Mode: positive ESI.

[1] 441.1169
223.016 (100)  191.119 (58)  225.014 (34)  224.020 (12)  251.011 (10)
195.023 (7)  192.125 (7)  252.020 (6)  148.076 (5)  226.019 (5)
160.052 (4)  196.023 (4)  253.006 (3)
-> [M+H]+ of C23H21ClN2O5; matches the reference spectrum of Cc1c(CC(=O)N2CC3CC(C2)c2cccc(=O)n2C3)c(=O)oc2cc(O)c(Cl)cc12. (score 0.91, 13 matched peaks). It comes off at 3.9 min.
Peak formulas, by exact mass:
  148.076: C9H10NO+
  160.052: C7H11ClNO+
  196.023: C8H6NO5+
  252.020: C15H7ClNO+

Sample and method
Acquired on: maXis
Study design: Spectral library of NIH Natural Product Library compounds, each acquired as a single pure compound at 10 µM in methanol by LC-MS/MS. There is no biological comparison; the runs serve as reference spectra.
Material: natural product library compound MLS001162685
Run type: standard
Method: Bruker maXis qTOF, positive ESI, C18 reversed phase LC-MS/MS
Project: NIH Natural Products Library
